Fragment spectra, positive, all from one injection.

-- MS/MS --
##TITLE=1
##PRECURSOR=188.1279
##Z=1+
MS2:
188.1281 <100%> "C9H18NO3+ precursor"
86.0602 <19%> "C4H8NO+"
107.0855 <16%> "C8H11+"
170.1177 <14%> "C9H16NO2+"
79.0544 <11%> "C6H7+"
69.0338 <8%> "C4H5O+"
124.1122 <7%> "C8H14N+"
170.0631 <6%>
164.9483 <6%>
146.0601 <6%>
82.0654 <6%> "C5H8N+"
58.0654 <6%> "C3H8N+"
74.0600 <4%> "C3H8NO+"
114.0546 <4%> "C5H8NO2+"
68.0500 <4%> "C4H6N+"
61.0866 <3%>
Call: Composition C9H18NO3+; not identified further. (p = 0.99). It comes off at 1.1 min.

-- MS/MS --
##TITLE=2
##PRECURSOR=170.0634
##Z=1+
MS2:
170.0634 <100%> "C8H12NOS+ precursor"
140.0527 <22%> "C7H10NS+"
152.0529 <22%> "C8H10NS+"
139.0449 <21%> "C7H9NS+•"
99.0265 <13%> "C5H7S+"
146.9815 <12%>
70.0656 <10%> "C4H8N+"
107.0732 <9%> "C7H9N+•"
128.9709 <5%>
58.0655 <4%> "C3H8N+"
81.0700 <3%> "C6H9+"
123.9655 <3%>
106.0649 <3%> "C7H8N+"
109.0644 <2%> "C7H9O+"
87.9444 <2%>
124.1121 <2%>
58.9952 <2%> "C2H3S+"
112.0759 <2%> "C6H10NO+"
126.0907 <2%> "C7H12NO+"
Call: Composition C8H12NOS+; not identified further. (p = 0.96). It comes off at 0.7 min.

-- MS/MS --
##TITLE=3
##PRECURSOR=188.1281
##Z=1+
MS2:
188.1282 <100%> "C9H18NO3+ precursor"
58.0657 <20%> "C3H8N+"
107.0855 <19%> "C8H11+"
170.1174 <14%> "C9H16NO2+"
86.0603 <12%> "C4H8NO+"
79.0545 <12%> "C6H7+"
69.0339 <9%> "C4H5O+"
82.0654 <8%> "C5H8N+"
91.8689 <6%>
114.0550 <5%> "C5H8NO2+"
112.0760 <5%> "C6H10NO+"
130.0864 <5%> "C6H12NO2+"
91.8640 <4%>
127.0991 <4%>
58.0682 <3%>
124.1119 <3%> "C8H14N+"
69.0874 <3%>
108.0886 <3%>
Call: Composition C9H18NO3+; not identified further. (p = 1.00). It comes off at 0.6 min.

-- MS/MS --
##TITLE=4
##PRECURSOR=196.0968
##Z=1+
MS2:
196.0962 <100%> "C10H14NO3+ precursor"
70.0654 <98%> "C4H8N+"
98.0601 <35%> "C5H8NO+"
123.0553 <31%>
178.0862 <26%> "C10H12NO2+"
152.0704 <19%> "C8H10NO2+"
150.0909 <8%> "C9H12NO+"
71.0685 <7%>
136.0473 <6%>
168.1008 <6%>
111.0800 <4%> "C7H11O+"
114.0549 <4%>
58.0655 <4%>
135.0436 <4%>
140.1067 <4%>
83.0486 <3%>
154.0870 <3%>
Call: Composition C10H14NO3+; not identified further. (p = 0.99). It comes off at 1.0 min.
Possible structures for C10H13NO3 [M+H]+ (probability): CN(C)C=CC(O)=C1C(=O)CCC1=O (0.19) | 1-pent-4-ynoylpyrrolidine-2-carboxylic acid, C#CCCC(=O)N1CCCC1C(=O)O (0.12) | 8a-hydroxy-4,7-dimethyl-2,3-dihydro-1,4-benzoxazin-6-one, CC1=CC2(O)OCCN(C)C2=CC1=O (0.06) | not listed (0.63)

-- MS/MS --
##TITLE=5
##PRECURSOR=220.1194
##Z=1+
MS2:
136.0618 <100%> "C5H6N5+ protonated adenine"
220.1190 <23%> "C10H14N5O+ precursor"
202.1086 <11%> "C10H12N5+"
185.0823 <6%> "C10H9N4+"
148.0616 <3%>
137.0658 <1%>
67.0547 <1%>
Call: Zeatin, CC(=CCNc1nc[nH]c2ncnc1-2)CO; C10H13N5O, [M+H]+. No standard was run. (p = 0.93). It comes off at 0.7 min.
Possible structures for C10H13N5O [M+H]+ (probability): Zeatin, CC(=CCNc1nc[nH]c2ncnc1-2)CO (0.93) | not listed (0.07)

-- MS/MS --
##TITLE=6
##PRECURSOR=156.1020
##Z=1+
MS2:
156.1021 <100%> "C8H14NO2+ precursor"
58.0656 <15%> "C3H8N+"
112.0756 <10%> "C6H10NO+"
138.0912 <9%> "C8H12NO+"
126.9555 <4%>
53.9395 <4%>
144.9662 <3%>
114.0912 <3%> "C6H12NO+"
100.0756 <2%> "C5H10NO+"
110.0960 <2%> "C7H12N+"
83.0492 <2%> "C5H7O+"
86.0963 <2%> "C5H12N+"
133.9496 <2%>
151.9615 <2%>
95.0857 <1%> "C7H11+"
98.0603 <1%> "C5H8NO+"
133.9698 <1%>
55.0546 <1%> "C4H7+"
70.0657 <1%> "C4H8N+"
53.0370 <1%>
Call: Composition C8H14NO2+; not identified further. (p = 0.98). It comes off at 0.8 min.

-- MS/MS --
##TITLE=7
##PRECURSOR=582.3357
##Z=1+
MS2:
155.0815 <100%> "C7H11N2O2+"
127.0867 <84%> "C6H11N2O+"
70.0655 <68%> "C4H8N+"
582.3367 <46%> "C25H44N9O7+ precursor"
72.0811 <18%> "C4H10N+"
173.0919 <17%> "C7H13N2O3+"
112.0871 <16%> "C5H10N3+"
410.2508 <15%> "C18H32N7O4+"
91.8665 <12%>
312.1662 <11%> "C13H22N5O4+"
152.0819 <11%> "C7H10N3O+"
169.1095 <9%>
169.1339 <9%> "C9H17N2O+"
448.3353 <8%>
415.2059 <8%>
226.1544 <7%> "C11H20N3O2+"
86.8619 <6%>
Call: C25H44N9O7+; most likely C25H43N9O7 as [M+H]+. No structure assigned. (p = 0.98). It comes off at 0.5 min.

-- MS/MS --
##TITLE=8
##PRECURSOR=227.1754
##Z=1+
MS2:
100.1121 <100%> "C6H14N+"
227.1757 <41%> "C12H23N2O2+ precursor"
209.1648 <26%> "C12H21N2O+"
55.0546 <6%> "C4H7+"
83.0854 <6%> "C6H11+"
153.0541 <5%>
77.9271 <4%>
78.9318 <4%>
Call: Composition C12H23N2O2+; not identified further. (p = 1.00). It comes off at 1.3 min.

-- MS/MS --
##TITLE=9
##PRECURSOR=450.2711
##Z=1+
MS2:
204.1344 <100%> "C8H18N3O3+"
120.0808 <88%> "C8H10N+"
450.2713 <65%> "C22H36N5O5+ precursor"
129.1022 <62%> "C6H13N2O+"
72.0811 <51%> "C4H10N+"
219.1493 <46%> "C13H19N2O+"
84.0809 <40%> "C5H10N+"
147.1128 <33%> "C6H15N2O2+"
351.2034 <30%> "C17H27N4O4+"
186.1238 <28%> "C8H16N3O2+"
130.0865 <19%> "C6H12NO2+"
187.1083 <10%> "C8H15N2O3+"
247.1441 <7%> "C14H19N2O2+"
101.1075 <7%> "C5H13N2+"
205.1382 <5%>
141.1023 <5%> "C7H13N2O+"
169.0977 <3%>
121.0836 <3%>
220.1540 <3%>
352.2055 <2%>
204.7977 <2%>
89.0715 <2%>
55.0548 <2%>
190.9586 <2%>
58.0123 <2%>
Call: C22H36N5O5+; most likely C22H35N5O5 as [M+H]+. No structure assigned. (p = 1.00). It comes off at 0.6 min.
Possible structures for C22H35N5O5 [M+H]+ (probability): CC(C)C(N)C(=O)NC(Cc1ccccc1)C(=O)NCC(=O)NC(CCCCN)C(=O)O (in silico) (0.22) | not listed (0.78)

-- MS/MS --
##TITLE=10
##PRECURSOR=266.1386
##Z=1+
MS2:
85.0285 <100%> "C4H5O2+"
266.1390 <26%> "C14H20NO4+ precursor"
207.0654 <16%> "C11H11O4+"
91.8680 <10%>
105.0332 <6%> "C7H5O+"
126.9447 <6%>
60.0810 <6%> "C3H10N+"
99.8870 <5%>
108.9620 <4%>
178.0264 <4%>
Call: Composition C14H20NO4+; not identified further. (p = 1.00). It comes off at 2.0 min.

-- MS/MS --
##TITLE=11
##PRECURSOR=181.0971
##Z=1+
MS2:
153.1022 <100%> "C8H13N2O+"
70.0654 <43%> "C4H8N+"
181.0971 <37%> "C9H13N2O2+ precursor"
56.0500 <6%> "C3H6N+"
154.1057 <5%>
123.1265 <3%>
Call: Composition C9H13N2O2+; not identified further. (p = 1.00). It comes off at 1.0 min.

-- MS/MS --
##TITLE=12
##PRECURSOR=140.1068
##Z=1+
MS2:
140.1069 <100%> "C8H14NO+ precursor"
112.1119 <19%> "C7H14N+"
82.0654 <16%> "C5H8N+"
98.0599 <10%> "C5H8NO+"
94.0651 <8%> "C6H8N+"
108.0806 <7%> "C7H10N+"
98.0965 <6%> "C6H12N+"
121.0760 <6%>
72.0810 <6%> "C4H10N+"
111.0911 <5%>
97.0642 <5%> "C6H9O+"
81.0703 <4%> "C6H9+"
123.0911 <4%>
55.0547 <3%> "C4H7+"
67.0546 <3%> "C5H7+"
Call: Composition C8H14NO+; not identified further. (p = 0.99). It comes off at 0.9 min.

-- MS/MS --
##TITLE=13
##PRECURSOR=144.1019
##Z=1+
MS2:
126.0914 <100%> "C7H12NO+"
144.1019 <92%> "C7H14NO2+ precursor"
84.9598 <35%>
121.9663 <22%>
98.0964 <13%> "C6H12N+"
126.1280 <6%>
107.9060 <6%>
84.0812 <6%> "C5H10N+"
114.1147 <6%>
126.0379 <5%>
102.9704 <5%>
58.0656 <5%> "C3H8N+"
72.0810 <5%> "C4H10N+"
103.0599 <4%>
70.0654 <4%>
112.1332 <3%>
109.1013 <3%>
85.0285 <3%>
53.9018 <3%>
Call: Composition C7H14NO2+; not identified further. (p = 0.99). It comes off at 0.6 min.

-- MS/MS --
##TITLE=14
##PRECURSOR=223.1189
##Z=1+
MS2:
181.1084 <100%> "C8H13N4O+"
122.0714 <62%> "C6H8N3+"
136.0617 <21%>
163.0981 <17%> "C8H11N4+"
223.1189 <17%> "C10H15N4O2+ precursor"
110.0712 <10%> "C5H8N3+"
164.0807 <9%>
91.8683 <7%>
182.1117 <5%>
56.0203 <3%>
Call: C10H15N4O2+; most likely C10H14N4O2 as [M+H]+. No structure assigned. (p = 0.94). It comes off at 0.6 min.
Possible structures for C10H14N4O2 [M+H]+ (probability): N-[(4-acetamido-2-methylpyrimidin-5-yl)methyl]acetamide, CC(=O)NCc1cnc(C)nc1NC(C)=O (0.16) | not listed (0.84)

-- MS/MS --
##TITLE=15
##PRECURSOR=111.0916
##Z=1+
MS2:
111.0916 <100%> "C6H11N2+ precursor"
70.0654 <12%> "C4H8N+"
69.9342 <10%>
69.0701 <8%> "C5H9+"
70.0402 <6%>
70.9421 <5%>
94.0286 <5%>
69.0451 <5%> "C3H5N2+"
83.0605 <4%> "C4H7N2+"
84.0810 <3%> "C5H10N+"
94.0652 <3%> "C6H8N+"
82.0654 <3%> "C5H8N+"
93.0698 <3%>
68.0499 <3%> "C4H6N+"
96.0683 <3%>
88.9524 <3%>
55.0547 <3%> "C4H7+"
93.0450 <3%>
67.0544 <3%> "C5H7+"
56.0499 <2%> "C3H6N+"
75.8785 <2%>
54.9009 <1%>
Call: Composition C6H11N2+; not identified further. (p = 0.99). It comes off at 1.0 min.

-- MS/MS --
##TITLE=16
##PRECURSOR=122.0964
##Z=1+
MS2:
122.0964 <100%> "C8H12N+ precursor"
81.0701 <3%> "C6H9+"
95.0854 <2%> "C7H11+"
80.0501 <2%> "C5H6N+"
62.9295 <2%>
105.0331 <1%>
79.0545 <1%> "C6H7+"
93.0696 <1%> "C7H9+"
53.9396 <1%>
67.0544 <1%> "C5H7+"
105.0699 <1%> "C8H9+"
54.9262 <1%>
53.9563 <1%>
Call: Composition C8H12N+; not identified further. (p = 0.99). It comes off at 0.6 min.

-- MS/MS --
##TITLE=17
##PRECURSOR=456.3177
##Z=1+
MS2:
84.0809 <100%> "C5H10N+"
129.1019 <47%> "C6H13N2O+"
197.1651 <44%> "C11H21N2O+"
116.0706 <38%> "C5H10NO2+"
341.2554 <27%> "C17H33N4O3+"
86.0965 <20%> "C5H12N+"
101.1072 <19%> "C5H13N2+"
229.1554 <19%> "C11H21N2O3+"
456.3167 <18%> "C22H42N5O5+ precursor"
323.2440 <15%> "C17H31N4O2+"
183.1492 <14%> "C10H19N2O+"
313.2596 <10%> "C16H33N4O2+"
246.1696 <8%> "C12H24NO4+"
324.2237 <7%> "C12H30N5O5+"
210.1606 <7%> "C11H20N3O+"
178.9940 <6%>
Call: C22H42N5O5+; most likely C22H41N5O5 as [M+H]+. No structure assigned. (p = 0.96). It comes off at 1.5 min.
Possible structures for C22H41N5O5 [M+H]+ (probability): CC(C)CC(NC(=O)C(NC(=O)C(N)CCCCN)C(C)C)C(=O)N1CCCC1C(=O)O (in silico) (0.09) | CCC(C)C(NC(=O)C(NC(=O)C(N)CCCCN)C(C)C)C(=O)N1CCCC1C(=O)O (in silico) (0.03) | not listed (0.88)

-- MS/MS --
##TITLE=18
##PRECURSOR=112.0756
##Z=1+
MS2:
69.0338 <100%> "C4H5O+"
112.0756 <89%> "C6H10NO+ precursor"
71.9296 <32%>
84.0809 <31%> "C5H10N+"
69.0702 <8%> "C5H9+"
53.9396 <6%>
72.9375 <5%>
82.0652 <4%>
70.9421 <3%>
70.0404 <3%>
70.0654 <3%>
95.0855 <3%>
67.0545 <2%>
94.0650 <2%>
96.0807 <2%>
90.9477 <2%>
95.0603 <2%>
88.9522 <2%>
70.0372 <2%>
55.0546 <1%>
96.0683 <1%>
68.0498 <1%>
95.0488 <1%>
107.9506 <1%>
Call: Composition C6H10NO+; not identified further. (p = 1.00). It comes off at 1.3 min.

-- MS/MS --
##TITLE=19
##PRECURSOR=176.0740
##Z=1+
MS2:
98.0964 <100%> "C6H12N+"
176.0737 <39%> "C7H14NO2S+ precursor"
128.9507 <18%>
146.9612 <15%>
135.9454 <10%>
158.0632 <9%> "C7H12NOS+"
116.1067 <7%> "C6H14NO+"
153.9560 <7%>
55.9349 <6%>
130.0681 <6%> "C6H12NS+"
125.9605 <4%>
88.9685 <4%> "C2HO2S+"
56.0500 <4%>
81.0701 <3%>
99.0998 <3%>
70.0652 <3%>
158.9619 <2%>
58.0655 <2%>
107.9504 <2%>
73.9451 <2%>
55.0544 <1%>
Call: Composition C7H14NO2S+; not identified further. (p = 0.94). It comes off at 1.3 min.

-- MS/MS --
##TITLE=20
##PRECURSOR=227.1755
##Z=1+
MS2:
227.1755 <100%> "C12H23N2O2+ precursor"
96.0807 <27%> "C6H10N+"
209.1649 <25%> "C12H21N2O+"
114.0914 <18%> "C6H12NO+"
113.1073 <5%> "C6H13N2+"
69.0702 <4%> "C5H9+"
81.0646 <2%>
123.1176 <2%> "C9H15+"
Call: Composition C12H23N2O2+; not identified further. (p = 0.99). It comes off at 0.8 min.

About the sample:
Sample origin: Pseudomonas psychrophila
Mass spectrometer: Q Exactive
Study design: Extracts of Pseudomonas psychrophila isolates from cheese were profiled by untargeted LC-MS/MS. Some cultures were grown with added iron (3 mM Fe), alongside blanks and standard mixes.
Preparation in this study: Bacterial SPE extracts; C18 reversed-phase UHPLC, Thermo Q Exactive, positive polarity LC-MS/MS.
This injection: treatment: 3 mM iron added; method: C18 RP, positive, Q Exactive; dose: 3 mM
Project: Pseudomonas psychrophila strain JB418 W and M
